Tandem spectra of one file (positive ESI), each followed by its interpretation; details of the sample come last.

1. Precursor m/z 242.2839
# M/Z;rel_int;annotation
100.113;11;C6H14N+ (loss of C10H22)
117.008;10;
120.075;12;
127.030;11;
128.144;10;C8H18N+ (loss of C8H18)
129.049;13;
142.158;100;C9H20N+ (loss of C7H16)
147.122;13;
154.118;12;
163.071;10;
184.092;11;
184.205;12;C12H26N+ (loss of C4H10)
186.221;34;C12H28N+ (loss of C4H8)
190.111;10;
201.997;10;
217.160;11;
228.091;14;
242.284;90;precursor
Interpretation: Ion formula C16H36N+; adduct and structure open. Likely class: Organonitrogen compounds. (p = 1.00). Retention 971 s.

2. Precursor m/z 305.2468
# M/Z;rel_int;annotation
107.085;24;C8H11+ (loss of C12H22O2)
109.098;22;
119.087;37;
133.101;38;C10H13+ (loss of C10H20O2)
135.116;31;C10H15+ (loss of C10H18O2)
145.100;49;C11H13+ (loss of C9H20O2)
147.119;31;
157.101;52;C12H13+ (loss of C8H20O2)
159.117;55;C12H15+ (loss of C8H18O2)
160.120;22;
161.130;22;
171.118;41;
173.132;56;C13H17+ (loss of C7H16O2)
199.147;26;
201.163;100;C15H21+ (loss of C5H12O2)
269.228;40;C20H29+ (loss of 2 H2O)
287.234;45;C20H31O+ (loss of H2O)
288.243;23;
Interpretation: Ion formula C20H33O2+; adduct and structure open. (p = 1.00). Retention 611 s.

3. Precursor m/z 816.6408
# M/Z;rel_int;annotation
113.134;19;
117.091;48;C6H13O2+
133.085;19;
161.119;29;
169.196;28;
173.114;19;
177.111;61;
184.074;100;C12H10NO+
213.220;32;C14H29O+
221.137;25;
251.188;22;
257.244;73;
265.171;20;
301.270;42;C18H37O3+
323.200;20;
324.995;20;
491.394;35;
816.635;28;
Interpretation: PC 38:1, C46H90NO8P, [M+H]+; phosphatidylcholine by its class-specific fragments. Retention 706 s.

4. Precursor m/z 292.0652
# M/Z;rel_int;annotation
123.001;4;
124.005;2;
128.060;4;
129.069;15;C10H9+ (loss of C6H7Cl2N)
130.072;2;
155.059;2;
158.976;100;C7H5Cl2+ (loss of C9H11N)
159.979;9;
160.973;64;
161.976;4;
162.024;3;
196.992;2;
205.102;3;
212.037;2;
225.049;1;
240.069;3;
275.038;4;C16H13Cl2+ (loss of NH3)
277.038;2;
Interpretation: Ion formula C16H16Cl2N+; adduct and structure open. Likely class: Tetralins. (p = 1.00). Retention 372 s.

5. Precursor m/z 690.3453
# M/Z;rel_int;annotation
129.101;27;C6H13N2O+
169.134;55;C9H17N2O+
170.135;11;
197.127;48;
213.084;17;
215.103;12;
263.102;33;
280.129;40;
284.169;11;
311.175;52;C19H23N2O2+
312.158;100;
313.161;18;
383.230;36;
411.221;24;
459.227;13;
476.251;67;
477.253;24;
690.355;17;
Interpretation: Likely formula C32H47N7O10 ([M+H]+, ion C32H48N7O10+). Likely class: Carboxylic acids and derivatives. (p = 0.95). Retention 238 s.
Possible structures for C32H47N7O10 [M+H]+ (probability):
  CC(C)C(N)C(=O)NC(CC(=O)O)C(=O)N1CCCC1C(=O)NC(C(=O)NC(CC(N)=O)C(=O)NC(Cc1ccccc1)C(=O)O)C(C)C (in silico), p=0.18
  other, p=0.82

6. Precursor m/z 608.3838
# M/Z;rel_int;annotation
110.069;19;
129.099;45;
131.069;19;C6H11O3+
133.086;100;C6H13O3+
134.089;22;
136.080;19;
155.081;15;
175.094;24;
177.112;82;C8H17O4+
178.114;13;
181.103;12;
221.138;30;C10H21O5+
257.159;12;
295.165;17;
493.299;13;C24H45O10+ (loss of C2H13NO4)
591.356;37;C26H55O14+ (loss of NH3)
592.351;20;C25H54NO14+ (loss of CH4)
608.388;18;precursor
Interpretation: Ion formula C26H58NO14+; adduct and structure open. Likely class: Organooxygen compounds. (p = 0.91). Retention 236 s.

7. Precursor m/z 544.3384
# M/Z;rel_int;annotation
79.084;3;
104.104;11;
125.000;12;C2H6O4P+
136.029;4;
136.057;2;
166.063;3;
179.019;2;
184.073;100;C5H15NO4P+
185.076;11;
186.087;4;
190.062;4;C7H13NO3P+
325.120;3;
361.271;3;
365.008;2;
391.362;3;
526.336;3;
527.318;3;
544.336;6;precursor
Interpretation: Likely formula C28H50NO7P ([M+H]+, ion C28H51NO7P+). Likely class: Glycerophospholipids. (p = 0.93). Retention 510 s.

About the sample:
Sample origin: Homo sapiens
MS platform: maXis
Sample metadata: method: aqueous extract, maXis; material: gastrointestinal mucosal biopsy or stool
Dataset: Human dataset
Keywords: Human, Gastrointestinal tract
Accession: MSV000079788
